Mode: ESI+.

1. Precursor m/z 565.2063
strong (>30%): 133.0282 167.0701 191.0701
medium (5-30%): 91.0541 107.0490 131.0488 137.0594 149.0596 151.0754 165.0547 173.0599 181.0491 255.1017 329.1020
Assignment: Composition C31H33O10+; not identified further. tR 4.3 min.
Peak formulas, by exact mass: m/z 91.0541 C7H7+ | m/z 107.0490 C7H7O+ | m/z 131.0488 C9H7O+ | m/z 133.0282 C8H5O2+ | m/z 137.0594 C8H9O2+ | m/z 149.0596 C9H9O2+ | m/z 151.0754 C9H11O2+ | m/z 165.0547 C9H9O3+ | m/z 167.0701 C9H11O3+ | m/z 173.0599 C11H9O2+ | m/z 181.0491 C9H9O4+ | m/z 191.0701 C11H11O3+ | m/z 255.1017 C16H15O3+ | m/z 329.1020 C18H17O6+

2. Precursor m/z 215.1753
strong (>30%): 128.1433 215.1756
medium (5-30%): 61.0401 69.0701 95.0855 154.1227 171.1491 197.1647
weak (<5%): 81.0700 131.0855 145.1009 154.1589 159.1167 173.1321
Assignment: Best ion formula, uncertain: C11H23N2O2+. tR 4.3 min.
Peak formulas, by exact mass: m/z 69.0701 C5H9+ | m/z 81.0700 C6H9+ | m/z 95.0855 C7H11+ | m/z 128.1433 C8H18N+ | m/z 154.1227 C9H16NO+ | m/z 154.1589 C10H20N+ | m/z 171.1491 C9H19N2O+ | m/z 197.1647 C11H21N2O+ | m/z 215.1756 C11H23N2O2+ precursor

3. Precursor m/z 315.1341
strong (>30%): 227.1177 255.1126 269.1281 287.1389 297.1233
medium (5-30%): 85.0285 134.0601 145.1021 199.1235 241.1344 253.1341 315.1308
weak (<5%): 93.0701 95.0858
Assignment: C17H19N2O4+; most likely C17H18N2O4 as [M+H]+. No structure assigned. tR 4.4 min.
Peak formulas, by exact mass: m/z 85.0285 C4H5O2+ | m/z 93.0701 C7H9+ | m/z 95.0858 C7H11+ | m/z 134.0601 C8H8NO+ | m/z 145.1021 C11H13+ | m/z 199.1235 C13H15N2+ | m/z 227.1177 C14H15N2O+ | m/z 241.1344 C15H17N2O+ | m/z 253.1341 C16H17N2O+ | m/z 255.1126 C15H15N2O2+ | m/z 269.1281 C16H17N2O2+ | m/z 287.1389 C16H19N2O3+ | m/z 297.1233 C17H17N2O3+ | m/z 315.1308 C17H19N2O4+ precursor
Possible structures for C17H18N2O4 [M+H]+ (probability): C=CC1=C(C)C(=O)NC1=Cc1[nH]c(C=O)c(CCC(=O)O)c1C 0.27 | C=CC1=C(C)C(=Cc2[nH]c(C=O)c(CCC(=O)O)c2C)NC1=O 0.06 | other 0.67

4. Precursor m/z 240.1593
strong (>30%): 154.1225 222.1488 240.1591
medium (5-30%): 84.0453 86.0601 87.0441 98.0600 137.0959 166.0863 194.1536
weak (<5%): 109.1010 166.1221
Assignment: C13H22NO3+; most likely C13H21NO3 as [M+H]+. No structure assigned. tR 4.6 min.
Peak formulas, by exact mass: m/z 84.0453 C4H6NO+ | m/z 86.0601 C4H8NO+ | m/z 87.0441 C4H7O2+ | m/z 98.0600 C5H8NO+ | m/z 109.1010 C8H13+ | m/z 137.0959 C9H13O+ | m/z 154.1225 C9H16NO+ | m/z 166.0863 C9H12NO2+ | m/z 166.1221 C10H16NO+ | m/z 194.1536 C12H20NO+ | m/z 222.1488 C13H20NO2+ | m/z 240.1591 C13H22NO3+ precursor

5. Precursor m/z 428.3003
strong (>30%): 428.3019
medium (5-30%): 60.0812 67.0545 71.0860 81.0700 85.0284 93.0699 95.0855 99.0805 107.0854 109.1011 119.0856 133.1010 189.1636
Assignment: Fragments are those of a acylcarnitine. Mass fits CAR 16:2;O2, C23H41NO6, as [M+H]+. tR 4.6 min.
Peak formulas, by exact mass: m/z 60.0812 C3H10N+ | m/z 67.0545 C5H7+ | m/z 71.0860 C5H11+ | m/z 81.0700 C6H9+ | m/z 85.0284 C4H5O2+ | m/z 93.0699 C7H9+ | m/z 95.0855 C7H11+ | m/z 99.0805 C6H11O+ | m/z 107.0854 C8H11+ | m/z 109.1011 C8H13+ | m/z 119.0856 C9H11+ | m/z 133.1010 C10H13+ | m/z 189.1636 C14H21+ | m/z 428.3019 C23H42NO6+ precursor

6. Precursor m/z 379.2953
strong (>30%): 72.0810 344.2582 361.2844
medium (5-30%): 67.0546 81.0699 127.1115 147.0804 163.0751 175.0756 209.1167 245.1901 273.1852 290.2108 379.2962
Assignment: C22H39N2O3+; most likely C22H38N2O3 as [M+H]+. No structure assigned. tR 4.6 min.
Peak formulas, by exact mass: m/z 67.0546 C5H7+ | m/z 72.0810 C4H10N+ | m/z 81.0699 C6H9+ | m/z 127.1115 C8H15O+ | m/z 147.0804 C10H11O+ | m/z 163.0751 C10H11O2+ | m/z 175.0756 C11H11O2+ | m/z 209.1167 C12H17O3+ | m/z 245.1901 C17H25O+ | m/z 290.2108 C18H28NO2+ | m/z 344.2582 C22H34NO2+ | m/z 361.2844 C22H37N2O2+ | m/z 379.2962 C22H39N2O3+ precursor

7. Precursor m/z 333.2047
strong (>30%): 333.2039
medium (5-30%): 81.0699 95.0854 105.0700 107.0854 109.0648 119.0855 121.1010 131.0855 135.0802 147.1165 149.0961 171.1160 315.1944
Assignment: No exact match. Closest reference: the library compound, CC1CCC2(CO)C(C(=O)O)=CCCC2C1(C)CCC(CO)CCO ([M+H-2H2O]+ 319.2268), shifted by +13.9793 (+O -H2). That gives C20H29O4+. The link is tentative. tR 4.6 min.
Peak formulas, by exact mass: m/z 81.0699 C6H9+ | m/z 95.0854 C7H11+ | m/z 105.0700 C8H9+ | m/z 107.0854 C8H11+ | m/z 109.0648 C7H9O+ | m/z 119.0855 C9H11+ | m/z 121.1010 C9H13+ | m/z 131.0855 C10H11+ | m/z 135.0802 C9H11O+ | m/z 147.1165 C11H15+ | m/z 149.0961 C10H13O+ | m/z 171.1160 C13H15+ | m/z 315.1944 C20H27O3+ | m/z 333.2039 C20H29O4+ precursor

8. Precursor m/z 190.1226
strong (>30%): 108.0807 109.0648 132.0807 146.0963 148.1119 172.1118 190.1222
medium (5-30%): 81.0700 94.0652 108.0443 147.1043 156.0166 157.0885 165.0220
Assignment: C12H16NO+; most likely C12H15NO as [M+H]+. No structure assigned. tR 4.7 min.
Peak formulas, by exact mass: m/z 81.0700 C6H9+ | m/z 94.0652 C6H8N+ | m/z 108.0443 C6H6NO+ | m/z 108.0807 C7H10N+ | m/z 109.0648 C7H9O+ | m/z 132.0807 C9H10N+ | m/z 146.0963 C10H12N+ | m/z 147.1043 C10H13N+• | m/z 148.1119 C10H14N+ | m/z 172.1118 C12H14N+ | m/z 190.1222 C12H16NO+ precursor

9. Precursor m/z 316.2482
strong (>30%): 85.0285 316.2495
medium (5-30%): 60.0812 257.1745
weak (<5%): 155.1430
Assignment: CAR 10:0, C17H33NO4, [M+H]+ (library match). (acylcarnitine). tR 4.7 min.
Peak formulas, by exact mass: m/z 60.0812 C3H10N+ | m/z 85.0285 C4H5O2+ | m/z 155.1430 C10H19O+ | m/z 257.1745 C14H25O4+ | m/z 316.2495 C17H34NO4+ precursor

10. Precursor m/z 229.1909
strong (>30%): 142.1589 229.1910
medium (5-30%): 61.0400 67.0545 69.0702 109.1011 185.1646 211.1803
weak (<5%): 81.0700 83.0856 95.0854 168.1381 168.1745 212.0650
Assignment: C12H25N2O2+; most likely C12H24N2O2 as [M+H]+. No structure assigned. tR 4.7 min.
Peak formulas, by exact mass: m/z 67.0545 C5H7+ | m/z 69.0702 C5H9+ | m/z 81.0700 C6H9+ | m/z 83.0856 C6H11+ | m/z 95.0854 C7H11+ | m/z 109.1011 C8H13+ | m/z 142.1589 C9H20N+ | m/z 168.1381 C10H18NO+ | m/z 168.1745 C11H22N+ | m/z 185.1646 C10H21N2O+ | m/z 211.1803 C12H23N2O+ | m/z 229.1910 C12H25N2O2+ precursor

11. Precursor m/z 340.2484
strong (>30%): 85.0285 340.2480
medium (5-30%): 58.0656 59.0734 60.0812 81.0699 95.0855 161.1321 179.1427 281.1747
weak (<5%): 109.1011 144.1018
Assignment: Fragments are those of a acylcarnitine. Mass fits CAR 12:2, C19H33NO4, as [M+H]+. tR 4.8 min.
Peak formulas, by exact mass: m/z 58.0656 C3H8N+ | m/z 60.0812 C3H10N+ | m/z 81.0699 C6H9+ | m/z 85.0285 C4H5O2+ | m/z 95.0855 C7H11+ | m/z 161.1321 C12H17+ | m/z 179.1427 C12H19O+ | m/z 281.1747 C16H25O4+ | m/z 340.2480 C19H34NO4+ precursor

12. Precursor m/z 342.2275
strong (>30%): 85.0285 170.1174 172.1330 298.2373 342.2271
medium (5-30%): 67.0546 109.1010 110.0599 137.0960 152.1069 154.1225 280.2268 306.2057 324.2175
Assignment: acylcarnitine; CAR 11:2;O; C18H31NO5; [M+H]+. tR 4.9 min.
Peak formulas, by exact mass: m/z 67.0546 C5H7+ | m/z 85.0285 C4H5O2+ | m/z 109.1010 C8H13+ | m/z 110.0599 C6H8NO+ | m/z 137.0960 C9H13O+ | m/z 152.1069 C9H14NO+ | m/z 154.1225 C9H16NO+ | m/z 170.1174 C9H16NO2+ | m/z 172.1330 C9H18NO2+ | m/z 280.2268 C17H30NO2+ | m/z 298.2373 C17H32NO3+ | m/z 306.2057 C18H28NO3+ | m/z 324.2175 C18H30NO4+ | m/z 342.2271 C18H32NO5+ precursor

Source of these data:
Source given for the study: environmental samples
Acquired on: Q Exactive
Sample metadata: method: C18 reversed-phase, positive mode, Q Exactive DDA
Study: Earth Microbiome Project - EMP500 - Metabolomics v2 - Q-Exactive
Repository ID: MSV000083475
